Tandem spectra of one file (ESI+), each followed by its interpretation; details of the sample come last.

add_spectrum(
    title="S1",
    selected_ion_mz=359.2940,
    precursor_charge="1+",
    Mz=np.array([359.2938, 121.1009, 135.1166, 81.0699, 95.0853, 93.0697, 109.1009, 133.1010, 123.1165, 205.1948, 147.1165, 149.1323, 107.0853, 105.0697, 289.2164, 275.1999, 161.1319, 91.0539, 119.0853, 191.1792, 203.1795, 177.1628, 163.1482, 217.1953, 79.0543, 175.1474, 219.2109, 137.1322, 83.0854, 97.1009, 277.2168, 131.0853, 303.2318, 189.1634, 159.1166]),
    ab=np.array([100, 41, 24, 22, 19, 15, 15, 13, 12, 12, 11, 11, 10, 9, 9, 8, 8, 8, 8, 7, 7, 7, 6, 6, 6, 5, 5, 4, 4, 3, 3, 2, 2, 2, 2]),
    label=["C24H39O2+ precursor", "C9H13+", "C10H15+", "C6H9+", "C7H11+", "C7H9+", "C8H13+", "C10H13+", "C9H15+", "C15H25+ (C9H14O2 lost)", "C11H15+", "C11H17+", "C8H11+", "C8H9+", "C19H29O2+ (C5H10 lost)", "C18H27O2+ (C6H12 lost)", "C12H17+ (C12H22O2 lost)", "C7H7+", "C9H11+", "C14H23+ (C10H16O2 lost)", "C15H23+ (C9H16O2 lost)", "C13H21+ (C11H18O2 lost)", "C12H19+ (C12H20O2 lost)", "C16H25+ (C8H14O2 lost)", "C6H7+", "C13H19+ (C11H20O2 lost)", "C16H27+ (C8H12O2 lost)", "C10H17+", "C6H11+", "C7H13+", "C18H29O2+ (C6H10 lost)", "C10H11+", "C20H31O2+ (C4H8 lost)", "C14H21+ (C10H18O2 lost)", "C12H15+"]
)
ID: Composition C24H39O2+; not identified further. RT 5.1 min.

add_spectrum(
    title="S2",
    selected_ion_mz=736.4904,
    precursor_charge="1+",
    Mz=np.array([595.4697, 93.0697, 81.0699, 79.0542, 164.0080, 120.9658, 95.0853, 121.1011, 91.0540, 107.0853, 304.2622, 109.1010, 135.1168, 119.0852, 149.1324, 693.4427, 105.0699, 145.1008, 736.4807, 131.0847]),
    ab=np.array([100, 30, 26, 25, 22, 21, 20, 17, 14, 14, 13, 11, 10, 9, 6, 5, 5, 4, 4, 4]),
    label=["", "C7H9+", "C6H9+", "C6H7+", "", "", "C7H11+", "C9H13+", "C7H7+", "C8H11+", "C20H34NO+", "C8H13+", "C10H15+", "C9H11+", "C11H17+", "", "C8H9+", "C11H13+", "", "C10H11+"]
)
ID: Level 3: PE 36:6 | C41H70NO8P | [M+H]+. RT 5.1 min.

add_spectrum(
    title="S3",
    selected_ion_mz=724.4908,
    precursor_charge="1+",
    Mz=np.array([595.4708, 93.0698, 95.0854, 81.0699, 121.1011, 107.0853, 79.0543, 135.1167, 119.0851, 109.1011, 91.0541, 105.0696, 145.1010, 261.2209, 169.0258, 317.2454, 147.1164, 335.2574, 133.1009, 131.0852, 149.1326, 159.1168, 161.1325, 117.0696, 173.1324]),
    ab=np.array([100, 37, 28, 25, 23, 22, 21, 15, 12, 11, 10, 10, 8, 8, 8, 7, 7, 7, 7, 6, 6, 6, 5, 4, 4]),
    label=["", "C7H9+", "C7H11+", "C6H9+", "C9H13+", "C8H11+", "C6H7+", "C10H15+", "C9H11+", "C8H13+", "C7H7+", "C8H9+", "C11H13+", "C18H29O+", "", "C19H34NaO2+", "C11H15+", "C21H35O3+", "C10H13+", "C10H11+", "C11H17+", "C12H15+", "C12H17+", "C9H9+", "C13H17+"]
)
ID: Composition C38H72NNaO8P+; not identified further. This ion alone may not settle the call. RT 5.0 min.

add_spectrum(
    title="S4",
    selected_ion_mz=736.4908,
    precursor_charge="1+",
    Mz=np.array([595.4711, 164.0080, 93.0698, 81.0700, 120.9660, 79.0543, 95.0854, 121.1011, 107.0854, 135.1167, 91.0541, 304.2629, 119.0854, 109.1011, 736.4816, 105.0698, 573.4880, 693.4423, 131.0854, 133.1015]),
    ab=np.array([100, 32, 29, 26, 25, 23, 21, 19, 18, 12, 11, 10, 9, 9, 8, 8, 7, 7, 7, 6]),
    label=["C39H63O4+ (C2H8NO4P lost)", "", "C7H9+", "C6H9+", "", "C6H7+", "C7H11+", "C9H13+", "C8H11+", "C10H15+", "C7H7+", "C20H34NO+", "C9H11+", "C8H13+", "C41H71NO8P+ precursor", "C8H9+", "C37H65O4+ (C4H6NO4P lost)", "", "C10H11+", "C10H13+"]
)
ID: [M+H]+ of PE 36:6, C41H70NO8P (rule-based lipid annotation). RT 5.2 min.

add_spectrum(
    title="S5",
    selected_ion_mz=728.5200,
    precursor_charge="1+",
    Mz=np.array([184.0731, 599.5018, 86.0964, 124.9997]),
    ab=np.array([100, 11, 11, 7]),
    label=["C5H15NO4P+", "C39H67O4+ (CH8NO4P lost)", "C5H12N+", "C2H6O4P+"]
)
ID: PC 32:3, C40H74NO8P, [M+H]+; phosphatidylcholine by its class-specific fragments. RT 5.2 min.

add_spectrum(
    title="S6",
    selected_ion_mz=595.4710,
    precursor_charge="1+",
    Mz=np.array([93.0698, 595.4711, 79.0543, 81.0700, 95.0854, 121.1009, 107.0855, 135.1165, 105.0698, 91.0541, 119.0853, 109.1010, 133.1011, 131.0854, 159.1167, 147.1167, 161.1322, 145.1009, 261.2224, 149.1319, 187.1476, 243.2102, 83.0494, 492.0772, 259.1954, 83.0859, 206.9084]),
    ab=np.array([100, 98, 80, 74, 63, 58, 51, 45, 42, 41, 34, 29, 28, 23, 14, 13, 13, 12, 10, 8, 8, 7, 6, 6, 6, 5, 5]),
    label=["C7H9+", "C39H63O4+ precursor", "C6H7+", "C6H9+", "C7H11+", "C9H13+", "C8H11+", "C10H15+", "C8H9+", "C7H7+", "C9H11+", "C8H13+", "C10H13+", "C10H11+", "C12H15+", "C11H15+", "C12H17+", "C11H13+", "", "C11H17+", "C14H19+", "C18H27+", "C5H7O+", "", "", "C6H11+", ""]
)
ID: Composition C39H63O4+; not identified further. Likely class: Glycerolipids. RT 5.2 min.

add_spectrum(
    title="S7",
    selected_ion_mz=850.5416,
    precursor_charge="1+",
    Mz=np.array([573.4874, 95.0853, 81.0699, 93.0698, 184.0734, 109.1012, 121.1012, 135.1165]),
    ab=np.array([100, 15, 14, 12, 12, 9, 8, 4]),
    label=["C37H65O4+", "C7H11+", "C6H9+", "C7H9+", "", "C8H13+", "C9H13+", "C10H15+"]
)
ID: PI 34:3, C43H77O13P, [M+NH4]+; phosphatidylinositol by its class-specific fragments. RT 5.2 min.

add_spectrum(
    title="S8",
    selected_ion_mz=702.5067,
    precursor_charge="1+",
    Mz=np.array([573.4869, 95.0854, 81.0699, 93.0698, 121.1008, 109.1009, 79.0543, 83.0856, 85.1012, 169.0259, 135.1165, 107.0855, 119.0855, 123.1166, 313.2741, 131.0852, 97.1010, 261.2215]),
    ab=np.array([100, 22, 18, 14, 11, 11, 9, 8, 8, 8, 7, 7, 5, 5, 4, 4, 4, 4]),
    label=["C37H65O4+ (CH8NO4P lost)", "C7H11+", "C6H9+", "C7H9+", "C9H13+", "C8H13+", "C6H7+", "C6H11+", "C6H13+", "C4H10O5P+", "C10H15+", "C8H11+", "C9H11+", "C9H15+", "C19H37O3+", "C10H11+", "C7H13+", "C18H29O+"]
)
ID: Composition C38H73NO8P+; not identified further. Likely class: Glycerophospholipids. RT 5.0 min.

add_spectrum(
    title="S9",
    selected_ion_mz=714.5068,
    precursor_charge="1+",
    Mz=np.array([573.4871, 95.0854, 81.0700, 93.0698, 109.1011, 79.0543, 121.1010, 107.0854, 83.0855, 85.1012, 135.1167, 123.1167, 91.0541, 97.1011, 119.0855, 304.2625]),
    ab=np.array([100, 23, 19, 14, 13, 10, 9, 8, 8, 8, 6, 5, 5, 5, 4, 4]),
    label=["C37H65O4+ (C2H8NO4P lost)", "C7H11+", "C6H9+", "C7H9+", "C8H13+", "C6H7+", "C9H13+", "C8H11+", "C6H11+", "C6H13+", "C10H15+", "C9H15+", "C7H7+", "C7H13+", "C9H11+", "C20H34NO+"]
)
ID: Level 3: PE 34:3 | C39H72NO8P | [M+H]+. RT 5.2 min.

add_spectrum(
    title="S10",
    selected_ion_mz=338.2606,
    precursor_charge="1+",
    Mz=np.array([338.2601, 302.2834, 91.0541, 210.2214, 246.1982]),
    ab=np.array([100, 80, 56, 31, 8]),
    label=["C21H37ClN+ precursor", "C21H36N+ (HCl lost)", "C7H7+", "C14H28N+ (C7H9Cl lost)", "C14H29ClN+ (C7H8 lost)"]
)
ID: Composition C21H37ClN+; not identified further. RT 5.1 min.

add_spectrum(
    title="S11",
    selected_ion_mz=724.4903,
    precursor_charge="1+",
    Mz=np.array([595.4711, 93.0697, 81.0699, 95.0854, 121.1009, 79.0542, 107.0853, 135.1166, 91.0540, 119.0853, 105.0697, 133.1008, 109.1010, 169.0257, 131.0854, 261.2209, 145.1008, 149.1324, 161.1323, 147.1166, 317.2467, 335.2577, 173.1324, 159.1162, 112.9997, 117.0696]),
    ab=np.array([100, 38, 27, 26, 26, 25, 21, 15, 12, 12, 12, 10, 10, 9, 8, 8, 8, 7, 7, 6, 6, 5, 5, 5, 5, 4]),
    label=["", "C7H9+", "C6H9+", "C7H11+", "C9H13+", "C6H7+", "C8H11+", "C10H15+", "C7H7+", "C9H11+", "C8H9+", "C10H13+", "C8H13+", "", "C10H11+", "C18H29O+", "C11H13+", "C11H17+", "C12H17+", "C11H15+", "C21H33O2+", "C21H35O3+", "C13H17+", "C12H15+", "", "C9H9+"]
)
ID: Composition C38H72NNaO8P+; not identified further. This ion alone may not settle the call. RT 5.1 min.

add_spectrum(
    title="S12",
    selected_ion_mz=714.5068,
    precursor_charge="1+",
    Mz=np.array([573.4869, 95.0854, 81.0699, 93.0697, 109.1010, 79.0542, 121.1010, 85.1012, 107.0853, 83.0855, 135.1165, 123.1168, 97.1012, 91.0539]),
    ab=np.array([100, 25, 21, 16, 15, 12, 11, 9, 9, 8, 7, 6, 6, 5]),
    label=["C37H65O4+ (C2H8NO4P lost)", "C7H11+", "C6H9+", "C7H9+", "C8H13+", "C6H7+", "C9H13+", "C6H13+", "C8H11+", "C6H11+", "C10H15+", "C9H15+", "C7H13+", "C7H7+"]
)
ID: PE 34:3, C39H72NO8P, [M+H]+; phosphatidylethanolamine by its class-specific fragments. RT 5.1 min.

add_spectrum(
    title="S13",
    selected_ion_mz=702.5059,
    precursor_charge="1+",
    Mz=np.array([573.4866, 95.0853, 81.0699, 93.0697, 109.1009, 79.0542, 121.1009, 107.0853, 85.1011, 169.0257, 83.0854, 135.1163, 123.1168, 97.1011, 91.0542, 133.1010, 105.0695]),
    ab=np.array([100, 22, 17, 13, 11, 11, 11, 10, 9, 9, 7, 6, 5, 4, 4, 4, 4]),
    label=["C37H65O4+ (CH8NO4P lost)", "C7H11+", "C6H9+", "C7H9+", "C8H13+", "C6H7+", "C9H13+", "C8H11+", "C6H13+", "C4H10O5P+", "C6H11+", "C10H15+", "C9H15+", "C7H13+", "C7H7+", "C10H13+", "C8H9+"]
)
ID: Composition C38H73NO8P+; not identified further. Likely class: Glycerophospholipids. RT 5.1 min.

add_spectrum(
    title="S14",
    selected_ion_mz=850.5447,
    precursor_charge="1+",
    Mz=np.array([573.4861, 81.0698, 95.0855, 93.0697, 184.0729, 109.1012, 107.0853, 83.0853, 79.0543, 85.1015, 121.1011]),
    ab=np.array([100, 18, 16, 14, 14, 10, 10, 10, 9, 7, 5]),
    label=["C37H65O4+", "C6H9+", "C7H11+", "C7H9+", "", "C8H13+", "C8H11+", "C6H11+", "C6H7+", "C6H13+", "C9H13+"]
)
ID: Fragments are those of a phosphatidylinositol. Mass fits PI 34:3, C43H77O13P, as [M+NH4]+. RT 5.2 min.

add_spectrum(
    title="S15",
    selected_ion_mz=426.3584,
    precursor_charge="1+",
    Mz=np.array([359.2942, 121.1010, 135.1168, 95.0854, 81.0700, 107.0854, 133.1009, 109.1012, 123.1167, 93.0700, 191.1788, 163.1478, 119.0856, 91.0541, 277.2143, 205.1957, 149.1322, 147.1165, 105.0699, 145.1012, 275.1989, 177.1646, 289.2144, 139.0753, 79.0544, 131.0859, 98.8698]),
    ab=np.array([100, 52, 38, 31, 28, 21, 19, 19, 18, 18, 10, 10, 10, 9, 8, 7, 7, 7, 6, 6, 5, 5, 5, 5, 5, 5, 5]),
    label=["C24H39O2+ (CH9NO2 lost)", "C9H13+", "C10H15+", "C7H11+", "C6H9+", "C8H11+", "C10H13+", "C8H13+", "C9H15+", "C7H9+", "C14H23+", "C12H19+", "C9H11+", "C7H7+", "", "C15H25+", "C11H17+", "C11H15+", "C8H9+", "C11H13+", "", "", "", "C8H11O2+", "C6H7+", "C10H11+", ""]
)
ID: Composition C25H48NO4+; not identified further. RT 5.2 min.

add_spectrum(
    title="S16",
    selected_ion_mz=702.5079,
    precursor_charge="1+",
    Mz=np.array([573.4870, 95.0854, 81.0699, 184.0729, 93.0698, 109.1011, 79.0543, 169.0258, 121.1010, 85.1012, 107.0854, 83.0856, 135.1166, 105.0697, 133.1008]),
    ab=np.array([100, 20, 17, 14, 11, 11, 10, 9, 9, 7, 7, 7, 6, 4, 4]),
    label=["C37H65O4+ (CH8NO4P lost)", "C7H11+", "C6H9+", "C5H15NO4P+", "C7H9+", "C8H13+", "C6H7+", "C4H10O5P+", "C9H13+", "C6H13+", "C8H11+", "C6H11+", "C10H15+", "C8H9+", "C10H13+"]
)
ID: Composition C38H73NO8P+; not identified further. RT 5.2 min.

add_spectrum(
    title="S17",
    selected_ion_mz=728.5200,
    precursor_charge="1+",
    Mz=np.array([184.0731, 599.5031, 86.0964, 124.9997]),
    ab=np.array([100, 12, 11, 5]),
    label=["C5H15NO4P+", "C39H67O4+ (CH8NO4P lost)", "C5H12N+", "C2H6O4P+"]
)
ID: Level 3: PC 32:3 | C40H74NO8P | [M+H]+. RT 5.2 min.

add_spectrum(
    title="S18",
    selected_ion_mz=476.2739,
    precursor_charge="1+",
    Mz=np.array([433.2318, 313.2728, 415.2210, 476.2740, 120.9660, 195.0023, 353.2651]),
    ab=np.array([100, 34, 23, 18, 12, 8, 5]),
    label=["C19H39NaO7P+ (C2H5N lost)", "C19H37O3+ (C2H7NNaO4P lost)", "C19H37NaO6P+ (C2H7NO lost)", "C21H44NNaO7P+ precursor", "", "C3H9NaO6P+", "C19H38NaO4+ (C2H6NO3P lost)"]
)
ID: C21H44NO7P, seen as [M+Na]+: LPE 16:0. RT 5.1 min.

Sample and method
Organism: Cucumis melo
Mass spectrometer: Q Exactive
Genotype: FZB42 bmyA mutant
Time: 5 days
Treatment: Bacillus velezensis FZB42
Material: root, start section
Title: bacterized roots
Tags: Bacterized melon roots
MassIVE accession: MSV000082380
